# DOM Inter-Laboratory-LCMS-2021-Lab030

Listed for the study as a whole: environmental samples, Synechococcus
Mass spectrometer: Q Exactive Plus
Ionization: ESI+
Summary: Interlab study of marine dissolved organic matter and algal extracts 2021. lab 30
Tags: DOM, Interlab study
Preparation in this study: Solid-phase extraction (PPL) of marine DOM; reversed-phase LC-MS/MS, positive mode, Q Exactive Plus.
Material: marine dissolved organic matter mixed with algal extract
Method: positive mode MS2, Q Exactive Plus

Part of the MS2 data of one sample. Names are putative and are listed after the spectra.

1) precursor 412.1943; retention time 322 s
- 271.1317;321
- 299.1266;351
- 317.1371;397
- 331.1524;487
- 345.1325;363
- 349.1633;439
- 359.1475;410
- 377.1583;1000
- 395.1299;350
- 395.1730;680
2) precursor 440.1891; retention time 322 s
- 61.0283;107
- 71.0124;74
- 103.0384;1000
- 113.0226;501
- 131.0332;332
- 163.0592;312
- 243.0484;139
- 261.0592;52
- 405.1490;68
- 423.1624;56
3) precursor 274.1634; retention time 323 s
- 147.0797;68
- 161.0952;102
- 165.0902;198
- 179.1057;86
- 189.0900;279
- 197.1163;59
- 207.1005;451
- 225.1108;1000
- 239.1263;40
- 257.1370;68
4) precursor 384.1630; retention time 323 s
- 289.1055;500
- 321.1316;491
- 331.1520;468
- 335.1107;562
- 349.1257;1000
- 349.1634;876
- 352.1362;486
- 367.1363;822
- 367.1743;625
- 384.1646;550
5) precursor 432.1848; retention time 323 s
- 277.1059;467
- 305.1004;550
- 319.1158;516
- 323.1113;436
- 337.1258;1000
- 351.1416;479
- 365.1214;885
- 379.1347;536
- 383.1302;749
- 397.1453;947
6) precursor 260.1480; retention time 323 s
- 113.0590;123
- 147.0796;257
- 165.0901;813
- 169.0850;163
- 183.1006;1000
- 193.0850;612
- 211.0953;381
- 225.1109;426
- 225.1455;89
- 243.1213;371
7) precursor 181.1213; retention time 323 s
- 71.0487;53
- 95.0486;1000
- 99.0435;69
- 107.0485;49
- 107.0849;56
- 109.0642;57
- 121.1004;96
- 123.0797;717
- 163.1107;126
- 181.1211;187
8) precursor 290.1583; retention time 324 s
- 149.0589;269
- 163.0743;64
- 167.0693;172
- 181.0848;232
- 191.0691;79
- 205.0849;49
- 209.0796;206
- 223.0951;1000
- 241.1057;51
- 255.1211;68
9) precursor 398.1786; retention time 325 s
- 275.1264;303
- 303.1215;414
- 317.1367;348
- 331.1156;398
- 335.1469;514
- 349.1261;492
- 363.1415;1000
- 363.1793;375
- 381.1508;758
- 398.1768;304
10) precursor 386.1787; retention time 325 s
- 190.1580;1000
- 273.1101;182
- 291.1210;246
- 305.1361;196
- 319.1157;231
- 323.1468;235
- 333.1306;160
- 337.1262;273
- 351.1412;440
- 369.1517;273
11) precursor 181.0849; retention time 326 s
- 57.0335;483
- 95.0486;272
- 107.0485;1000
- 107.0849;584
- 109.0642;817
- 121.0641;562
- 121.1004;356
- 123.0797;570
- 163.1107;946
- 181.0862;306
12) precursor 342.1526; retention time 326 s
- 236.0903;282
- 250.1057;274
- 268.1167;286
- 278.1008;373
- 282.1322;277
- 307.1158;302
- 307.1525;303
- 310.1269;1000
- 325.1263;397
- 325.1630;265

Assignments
1 (412.1943): Ion formula C20H30NO8+; adduct and structure open. Estimated probability 1.00.
Fragment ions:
  m/z 271.1317 C17H19O3+
  m/z 299.1266 C18H19O4+
  m/z 317.1371 C18H21O5+ (loss of C2H9NO3)
  m/z 331.1524 C19H23O5+ (loss of CH7NO3)
  m/z 349.1633 C19H25O6+ (loss of CH5NO2)
  m/z 359.1475 C20H23O6+ (loss of 2 H2O + NH3)
  m/z 377.1583 C20H25O7+ (loss of H2O + NH3)
2 (440.1891): Ion C21H30NO9+, likely [M+NH4]+ of C21H26O9; structure open. Estimated probability 0.91.
Fragment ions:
  m/z 61.0283 C2H5O2+
  m/z 71.0124 C3H3O2+
  m/z 103.0384 C4H7O3+
  m/z 113.0226 C5H5O3+
  m/z 131.0332 C5H7O4+
  m/z 163.0592 C6H11O5+
  m/z 243.0484 C10H11O7+
  m/z 261.0592 C10H13O8+
  m/z 423.1624 C21H27O9+ (loss of NH3)
3 (274.1634): Ion formula C13H24NO5+; adduct and structure open.
Fragment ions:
  m/z 147.0797 C10H11O+
  m/z 161.0952 C11H13O+
  m/z 165.0902 C10H13O2+
  m/z 179.1057 C11H15O2+ (loss of C2H9NO3)
  m/z 189.0900 C12H13O2+ (loss of CH11NO3)
  m/z 197.1163 C11H17O3+ (loss of C2H7NO2)
  m/z 207.1005 C12H15O3+ (loss of CH9NO2)
  m/z 225.1108 C12H17O4+ (loss of CH7NO)
  m/z 257.1370 C13H21O5+ (loss of NH3)
4 (384.1630): Ion formula C18H26NO8+; adduct and structure open.
Fragment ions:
  m/z 289.1055 C16H17O5+ (loss of C2H9NO3)
  m/z 321.1316 C17H21O6+ (loss of CH5NO2)
  m/z 335.1107 C17H19O7+ (loss of CH7NO)
  m/z 349.1257 C18H21O7+ (loss of H2O + NH3)
  m/z 352.1362 C17H22NO7+ (loss of CH4O)
  m/z 367.1363 C18H23O8+ (loss of NH3)
  m/z 384.1646 precursor
5 (432.1848): Ion C19H30NO10+, likely [M+NH4]+ of C19H26O10; structure open. Estimated probability 0.91.
Fragment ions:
  m/z 305.1004 C16H17O6+
  m/z 319.1158 C17H19O6+
  m/z 323.1113 C16H19O7+
  m/z 337.1258 C17H21O7+ (loss of C2H9NO3)
  m/z 351.1416 C18H23O7+ (loss of CH7NO3)
  m/z 365.1214 C18H21O8+ (loss of CH9NO2)
6 (260.1480): Ion formula C12H22NO5+; adduct and structure open. Estimated probability 1.00.
Fragment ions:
  m/z 113.0590 C6H9O2+
  m/z 147.0796 C10H11O+
  m/z 165.0901 C10H13O2+ (loss of C2H9NO3)
  m/z 169.0850 C9H13O3+ (loss of C3H9NO2)
  m/z 183.1006 C10H15O3+ (loss of C2H7NO2)
  m/z 193.0850 C11H13O3+ (loss of CH9NO2)
  m/z 211.0953 C11H15O4+ (loss of CH7NO)
  m/z 225.1109 C12H17O4+ (loss of H2O + NH3)
  m/z 243.1213 C12H19O5+ (loss of NH3)
7 (181.1213): Ion formula C11H17O2+; adduct and structure open. Estimated probability 0.99.
Fragment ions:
  m/z 71.0487 C4H7O+
  m/z 95.0486 C6H7O+ (loss of C5H10O)
  m/z 99.0435 C5H7O2+ (loss of C6H10)
  m/z 107.0485 C7H7O+ (loss of C4H10O)
  m/z 107.0849 C8H11+ (loss of C3H6O2)
  m/z 109.0642 C7H9O+ (loss of C4H8O)
  m/z 121.1004 C9H13+ (loss of C2H4O2)
  m/z 123.0797 C8H11O+ (loss of C3H6O)
  m/z 163.1107 C11H15O+ (loss of H2O)
  m/z 181.1211 precursor
8 (290.1583): Ion C13H24NO6+, likely [M+NH4]+ of C13H20O6; structure open. Estimated probability 0.99.
Fragment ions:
  m/z 149.0589 C9H9O2+
  m/z 163.0743 C10H11O2+
  m/z 181.0848 C10H13O3+
  m/z 191.0691 C11H11O3+ (loss of C2H13NO3)
  m/z 205.0849 C12H13O3+ (loss of CH11NO3)
  m/z 209.0796 C11H13O4+ (loss of C2H11NO2)
  m/z 223.0951 C12H15O4+ (loss of CH9NO2)
  m/z 241.1057 C12H17O5+ (loss of CH7NO)
  m/z 255.1211 C13H19O5+ (loss of H2O + NH3)
9 (398.1786): Ion C19H28NO8+, likely [M+NH4]+ of C19H24O8; structure open.
Fragment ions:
  m/z 275.1264 C16H19O4+
  m/z 303.1215 C17H19O5+ (loss of C2H9NO3)
  m/z 317.1367 C18H21O5+ (loss of CH7NO3)
  m/z 331.1156 C18H19O6+ (loss of CH9NO2)
  m/z 335.1469 C18H23O6+ (loss of CH5NO2)
  m/z 349.1261 C18H21O7+ (loss of CH7NO)
  m/z 363.1415 C19H23O7+ (loss of H2O + NH3)
  m/z 398.1768 precursor
10 (386.1787): Ion formula C18H28NO8+; adduct and structure open.
Fragment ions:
  m/z 190.1580 C13H20N+
  m/z 273.1101 C16H17O4+
  m/z 291.1210 C16H19O5+ (loss of C2H9NO3)
  m/z 305.1361 C17H21O5+ (loss of CH7NO3)
  m/z 319.1157 C17H19O6+ (loss of CH9NO2)
  m/z 323.1468 C17H23O6+ (loss of CH5NO2)
  m/z 333.1306 C18H21O6+ (loss of 2 H2O + NH3)
  m/z 337.1262 C17H21O7+ (loss of CH7NO)
  m/z 351.1412 C18H23O7+ (loss of H2O + NH3)
  m/z 369.1517 C18H25O8+ (loss of NH3)
11 (181.0849): Ion formula C10H13O3+; adduct and structure open.
Fragment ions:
  m/z 57.0335 C3H5O+
  m/z 95.0486 C6H7O+ (loss of C4H6O2)
  m/z 107.0485 C7H7O+ (loss of C3H6O2)
  m/z 107.0849 C8H11+ (loss of C2H2O3)
  m/z 109.0642 C7H9O+ (loss of C3H4O2)
  m/z 121.0641 C8H9O+ (loss of C2H4O2)
  m/z 123.0797 C8H11O+ (loss of C2H2O2)
  m/z 181.0862 precursor
12 (342.1526): Ion formula C16H24NO7+; adduct and structure open.
Fragment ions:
  m/z 236.0903 C12H14NO4+
  m/z 250.1057 C13H16NO4+ (loss of C3H8O3)
  m/z 268.1167 C13H18NO5+ (loss of C3H6O2)
  m/z 278.1008 C14H16NO5+ (loss of C2H8O2)
  m/z 282.1322 C14H20NO5+ (loss of C2H4O2)
  m/z 307.1158 C16H19O6+ (loss of H2O + NH3)
  m/z 310.1269 C15H20NO6+ (loss of CH4O)
  m/z 325.1263 C16H21O7+ (loss of NH3)
